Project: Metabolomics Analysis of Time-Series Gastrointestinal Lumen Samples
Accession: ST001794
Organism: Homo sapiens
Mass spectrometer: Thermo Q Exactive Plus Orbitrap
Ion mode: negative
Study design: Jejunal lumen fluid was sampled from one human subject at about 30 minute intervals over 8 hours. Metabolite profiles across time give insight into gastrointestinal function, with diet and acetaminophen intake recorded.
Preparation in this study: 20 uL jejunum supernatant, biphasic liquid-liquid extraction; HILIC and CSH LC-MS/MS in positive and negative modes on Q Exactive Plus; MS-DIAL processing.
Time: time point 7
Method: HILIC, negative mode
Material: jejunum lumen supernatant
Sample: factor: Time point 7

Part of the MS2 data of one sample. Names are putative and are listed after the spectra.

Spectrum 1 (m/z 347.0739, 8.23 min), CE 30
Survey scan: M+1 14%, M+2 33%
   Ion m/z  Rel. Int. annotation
   59.0124        765  C2H3O2-
   71.0122        910  C3H3O2-
   85.0283        151  C4H5O2-
   87.0074        575  C3H3O3-
   89.0230        999  C3H5O3-
  101.0228        448  C4H5O3-
  113.0231        292  C5H5O3-
  125.0231        168  C6H5O3-
  129.0184        170  C5H5O4-
  143.0336        563  C6H7O4-
  147.0287        202  C5H7O5-
  149.0440        197  C5H9O5-
  161.0445        290  C6H9O5-
  186.1240        165
  233.0675        137
  311.0982        226 C11H19O10-
Spectrum 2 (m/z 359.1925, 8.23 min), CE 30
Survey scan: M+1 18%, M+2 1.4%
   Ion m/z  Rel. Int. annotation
   55.0098         17
   66.0130         18
   71.0123         30
   74.0232        593 C2H4NO2-
   87.0549        155 C3H7N2O-
   89.0228         37
  118.0493         22
  127.0498         37
  129.1015         20
  140.0704         31
  143.1175        114 C7H15N2O-
  153.1016         23
  158.0918         99 C6H12N3O2-
  181.0706        169
  196.1441        141 C10H18N3O-
  200.1393         75 C9H18N3O2-
  223.1077         22
  240.1349         33
  258.1452         28
  271.1774         85 C12H23N4O3-
  313.1119        145
  315.1663        999 C13H23N4O5-
  324.2491         20
  359.1912        290 precursor
Spectrum 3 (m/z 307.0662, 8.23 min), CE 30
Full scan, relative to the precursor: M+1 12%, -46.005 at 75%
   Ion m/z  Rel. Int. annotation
   72.9915        213   C2HO3-
   75.0072         91  C2H3O3-
   75.9920         52
   83.0488         51   C5H7O-
   97.0278        166  C5H5O2-
   99.0436         64  C5H7O2-
  115.0383         50  C5H7O3-
  129.0174         47  C5H5O4-
  135.0281        506  C4H7O5-
  141.0176         89  C6H5O4-
  143.0334         55  C6H7O4-
  155.0329         58  C7H7O4-
  169.0132         81  C7H5O5-
  170.0669         45
  171.0294         65  C7H7O5-
  173.0440         71  C7H9O5-
  185.0438        101  C8H9O5-
  187.0233        913  C7H7O6-
  189.0390        825  C7H9O6-
  199.8225         76
  199.8402         59
  247.0442         73 C9H11O8-
  304.2076         47
  307.0661        999 precursor
Spectrum 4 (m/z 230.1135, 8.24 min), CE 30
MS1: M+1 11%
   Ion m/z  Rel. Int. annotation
   58.0282         61  C2H4NO-
   74.0234         33
   97.9300         64
   98.0232        235 C4H4NO2-
  113.0341        356 C4H5N2O2-
  113.9249         20
  114.9327         21
  116.0701        999 C5H10NO2-
  126.0537         17
  127.0861        192 C6H11N2O-
  151.0856         17
  155.9360         16
  168.1133         20
  169.0967        130 C8H13N2O2-
  173.9460         45
  184.9384         16
  185.9462         43
  186.1242         21
  196.0609         24
  213.0872        269 C9H13N2O4-
  230.1136        574 precursor
Spectrum 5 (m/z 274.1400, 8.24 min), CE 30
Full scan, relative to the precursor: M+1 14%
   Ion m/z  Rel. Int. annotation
   73.0392        164 C2H5N2O-
   74.0231        760 C2H4NO2-
  104.0340         62 C3H6NO3-
  105.0150         44
  129.1018        214 C6H13N2O-
  153.0265         39
  155.0807         78 C7H11N2O2-
  169.0978         48 C8H13N2O2-
  186.1236        234 C8H16N3O2-
  199.9510        152
  200.1395         46 C9H18N3O2-
  212.1396         91 C10H18N3O2-
  218.0520         51
  230.1136        999 C9H16N3O4-
  244.1293        193 C10H18N3O4-
  274.1399        499 precursor
Spectrum 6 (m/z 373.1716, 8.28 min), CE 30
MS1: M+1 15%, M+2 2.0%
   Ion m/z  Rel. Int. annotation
   81.0330         25
   98.0229         26
  102.0545        134 C4H8NO2-
  113.0343        111 C4H5N2O2-
  128.0338        999 C5H6NO3-
  130.0858        189 C6H12NO2-
  131.0446        134 C4H7N2O3-
  145.0037         25
  146.0443        322 C5H8NO4-
  163.1148         25
  165.1017         36
  167.0808         42 C8H11N2O2-
  182.1295         77
  209.0923         44 C10H13N2O3-
  215.1400         37
  227.1028        111 C10H15N2O4-
  244.1293        568 C10H18N3O4-
  251.1396         26
  258.1430         26
  312.1548        147 C14H22N3O5-
  356.1447         41 C15H22N3O7-
  373.1716        757 precursor
Spectrum 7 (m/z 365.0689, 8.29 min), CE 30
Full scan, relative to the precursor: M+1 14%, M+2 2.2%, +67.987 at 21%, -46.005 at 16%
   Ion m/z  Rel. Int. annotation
   65.9358         43
   72.9914         45
  106.8537         44
  136.9845         94 C4H2NaO4-
  154.9949        999 C4H4NaO5-
  157.9822         45
  161.0083         75  C5H5O6-
  168.9286         48
  174.0678         41
  181.0700        800 C6H13O6-
  297.0811         73 C10H17O10-
  319.0641        411 C10H16NaO10-
  341.2509         47
Spectrum 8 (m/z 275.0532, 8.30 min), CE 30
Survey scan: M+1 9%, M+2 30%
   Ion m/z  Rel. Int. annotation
   59.0123        797  C2H3O2-
   71.0121        509  C3H3O2-
   89.0229        966  C3H5O3-
  101.0226        588  C4H5O3-
  113.0229        296  C5H5O3-
  119.0339        128  C4H7O4-
  131.0333        246  C5H7O4-
  149.0438        999  C5H9O5-
  185.0435         62  C8H9O5-
  201.1165         97
  239.0760        279 C8H15O8-
  275.0531        345 precursor
Spectrum 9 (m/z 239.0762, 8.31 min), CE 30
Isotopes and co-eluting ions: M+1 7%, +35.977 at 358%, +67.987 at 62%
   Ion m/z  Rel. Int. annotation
   59.0123        999  C2H3O2-
   71.0122        653  C3H3O2-
   89.0229        881  C3H5O3-
  101.0229        534  C4H5O3-
  113.0229        125  C5H5O3-
  119.0340         74  C4H7O4-
  131.0336         59  C5H7O4-
  149.0446        207  C5H9O5-
Spectrum 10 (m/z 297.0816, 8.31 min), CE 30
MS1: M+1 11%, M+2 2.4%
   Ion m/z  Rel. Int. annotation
   59.0123         29
   71.0123         64  C3H3O2-
   73.0278         16
   89.0228         30
  101.0228         46  C4H5O3-
  115.0022         30
  133.0127         40
  163.0600         16
  181.0703        999 C6H13O6-
  181.1085         12
  297.0821         42 precursor
Spectrum 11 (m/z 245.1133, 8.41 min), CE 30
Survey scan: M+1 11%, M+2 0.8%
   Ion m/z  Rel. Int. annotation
   77.0601         14
  102.0541         72 C4H8NO2-
  110.9836         20
  111.0072        184
  113.0225         23
  115.0860        166 C5H11N2O-
  116.0701        707 C5H10NO2-
  128.0336        371 C5H6NO3-
  136.8410         11
  141.0181         11
  146.0439         15 C5H8NO4-
  154.9965         78
  157.0128         17
  157.1330        237 C8H17N2O-
  183.1125        121 C9H15N2O2-
  201.1230        533 C9H17N2O3-
  227.1023        336 C10H15N2O4-
  245.1131        999 precursor
Spectrum 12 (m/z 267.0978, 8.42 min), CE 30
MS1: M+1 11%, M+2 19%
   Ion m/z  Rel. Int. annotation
   73.0391        624 C2H5N2O-
   80.9190         58
  108.0549         75
  119.0492         98   C8H7O-
  130.0861        412
  131.0448         79 C4H7N2O3-
  137.1506         53
  179.8914         54
  180.0644        466 C9H10NO3-
  193.0970        488 C10H13N2O2-
  223.1560        298
  237.0870        999 C11H13N2O4-
  267.0972        884 precursor
Spectrum 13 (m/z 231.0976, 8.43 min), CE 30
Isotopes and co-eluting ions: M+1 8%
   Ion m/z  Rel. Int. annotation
   71.0121        101  C3H3O2-
   88.0389        211 C3H6NO2-
   99.9243         35
  115.0022        335  C4H3O4-
  115.0860        999 C5H11N2O-
  115.1385         17
  116.0701        444 C5H10NO2-
  143.1170         77 C7H15N2O-
  160.9343         16
  169.0968         41 C8H13N2O2-
  175.9398         22
  187.1074        606 C8H15N2O3-
  213.0866         99 C9H13N2O4-
  231.0976        821 precursor
Spectrum 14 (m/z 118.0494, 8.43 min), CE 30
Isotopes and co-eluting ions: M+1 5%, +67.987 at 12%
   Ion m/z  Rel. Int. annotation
   72.0075        420 C2H2NO2-
   74.0232        999 C2H4NO2- glycinate
  100.9248         26
  118.0493        172 precursor
Spectrum 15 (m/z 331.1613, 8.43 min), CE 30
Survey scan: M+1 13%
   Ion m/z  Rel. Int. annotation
   73.0392        229 C2H5N2O-
   74.0231        330 C2H4NO2-
   88.0519         31
  104.0335        228 C3H6NO3-
  113.0701         68 C5H9N2O-
  115.0863        340 C5H11N2O-
  130.0606         48 C4H8N3O2-
  145.0596         57 C5H9N2O3-
  155.0803         48 C7H11N2O2-
  159.8871         34
  172.1078         58 C7H14N3O2-
  173.0915         59 C7H13N2O3-
  185.1962         35
  200.1396         57 C9H18N3O2-
  212.1393         29
  226.0951         29
  244.1290        163 C10H18N3O4-
  257.1605        131 C11H21N4O3-
  269.1604        323 C12H21N4O3-
  301.1511        938 C12H21N4O5-
  331.1610        999 precursor
Spectrum 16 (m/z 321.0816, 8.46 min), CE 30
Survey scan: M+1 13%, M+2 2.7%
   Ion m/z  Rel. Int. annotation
   64.9473         15
   65.9488         16
   71.0124         22  C3H3O2-
   85.0281         17  C4H5O2-
   87.0072         32  C3H3O3-
   97.0276         16  C5H5O2-
   99.0070         33  C4H3O3-
  108.0189         17
  113.0227         65  C5H5O3-
  113.9941         35
  129.0180         18  C5H5O4-
  157.0130         22  C6H5O5-
  174.0158        304
  231.0493         37 C9H11O7-
  261.0603        216 C10H13O8-
  289.1519         16
  321.0815        999 precursor
Spectrum 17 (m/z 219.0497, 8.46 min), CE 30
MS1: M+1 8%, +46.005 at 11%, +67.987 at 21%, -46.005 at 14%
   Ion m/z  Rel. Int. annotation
   57.0330         79   C3H5O-
   59.0122         94  C2H3O2-
   69.0092         68
   71.0117         89  C3H3O2-
   85.0280        326  C4H5O2-
   87.0071        946  C3H3O3-
  109.0278        250  C6H5O2-
  129.0176        257  C5H5O4-
  219.0499        999 precursor
Spectrum 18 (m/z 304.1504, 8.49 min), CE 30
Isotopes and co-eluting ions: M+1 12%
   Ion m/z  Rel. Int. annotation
   74.0232        810 C2H4NO2-
  103.0502         47 C3H7N2O2-
  104.0343         47 C3H6NO3-
  129.1021        123 C6H13N2O-
  151.1771         27
  155.0816         48 C7H11N2O2-
  178.1253         28
  185.0921        141 C8H13N2O3-
  186.1232        451 C8H16N3O2-
  202.9236         36
  203.1029         36
  212.1395         57 C10H18N3O2-
  230.1130        245 C9H16N3O4-
  242.1144         49 C10H16N3O4-
  260.1244        999 C10H18N3O5-
  274.1404        115 C11H20N3O5-
  304.1509        576 precursor

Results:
1 (347.0739): Best ion formula, uncertain: C11H20ClO10-.
Candidates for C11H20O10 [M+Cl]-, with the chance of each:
Arabino-galactose, OCC1OC(O)C(O)C(OC2OCC(O)C(O)C2O)C1O: 4%
Vicianose, OC1COC(OCC2OC(O)C(O)C(O)C2O)C(O)C1O: 4%
beta-Gal-(1->3)-Ara, OCC1OC(OC2C(O)COC(O)C2O)C(O)C(O)C1O: 3%
something else: 89%
2 (359.1925): C15H27N4O6-; most likely C15H28N4O6 as [M-H]-. No structure assigned.
Candidates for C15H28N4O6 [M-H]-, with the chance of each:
CC(N)C(=O)NC(C)C(=O)NC(C(=O)NC(C(=O)O)C(C)O)C(C)C (in silico): 22%
something else: 78%
3 (307.0662): The ion is C11H15O10-. Another ion of the same compound would help confirm this.
4 (230.1135): The ion is C9H16N3O4-. Likely class: Carboxylic acids and derivatives.
5 (274.1400): C11H20N3O5-; most likely C11H21N3O5 as [M-H]-. No structure assigned. Likely class: Carboxylic acids and derivatives.
Candidates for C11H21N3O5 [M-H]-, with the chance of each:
Gly-Val-Thr, CC(C)C(NC(=O)CN)C(=O)NC(C(=O)O)C(C)O: 50%
something else: 50%
6 (373.1716): The ion is C15H25N4O7-. Likely class: Polypeptides.
7 (365.0689): The ion is C11H18NaO12-. Another ion of the same compound would help confirm this.
8 (275.0532): Best ion formula, uncertain: C8H16ClO8-.
Candidates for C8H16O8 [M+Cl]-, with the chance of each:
OCC(O)C(O)C1OC(O)(CO)C(O)C1O: 30%
OCC(O)C1OC(O)C(O)(CO)C(O)C1O: 4%
glycero-galacto-Octulose, OCC(O)C1OC(O)(CO)C(O)C(O)C1O: 3%
something else: 63%
9 (239.0762): The ion is C8H15O8-.
10 (297.0816): C10H17O10-; most likely C10H18O10 as [M-H]-. No structure assigned.
Candidates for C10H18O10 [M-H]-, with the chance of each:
O=C(O)CC(OCC(O)C(O)C(O)C(O)CO)C(=O)O: 25%
O=C(O)CC(O)C(=O)OCC(O)C(O)C(O)C(O)CO: 22%
O=C(CC(O)C(=O)O)OCC(O)C(O)C(O)C(O)CO: 11%
something else: 42%
11 (245.1133): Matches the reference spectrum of Val-Glu. Formula C10H18N2O5, ion [M-H]-, structure CC(C)C(N)C(=O)NC(CCC(=O)O)C(=O)O.
12 (267.0978): C12H16N2O5, [M-H]-: Ser-Tyr or an isomer (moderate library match). NC(CO)C(=O)NC(Cc1ccc(O)cc1)C(=O)O
13 (231.0976): The ion is C9H15N2O5-.
14 (118.0494): [M-H]- of C4H9NO3: threonine, CC(O)C(N)C(=O)O.
Candidates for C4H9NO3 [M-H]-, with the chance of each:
threonine, CC(O)C(N)C(=O)O: 93%
something else: 7%
15 (331.1613): C13H23N4O6-; most likely C13H24N4O6 as [M-H]-. No structure assigned. Likely class: Polypeptides.
Candidates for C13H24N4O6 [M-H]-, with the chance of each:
CC(NC(=O)CNC(=O)C(N)C(C)C)C(=O)NC(CO)C(=O)O (in silico): 22%
something else: 78%
16 (321.0816): The ion is C12H17O10-.
17 (219.0497): The ion is C8H11O7-.
18 (304.1504): The ion is C12H22N3O6-.
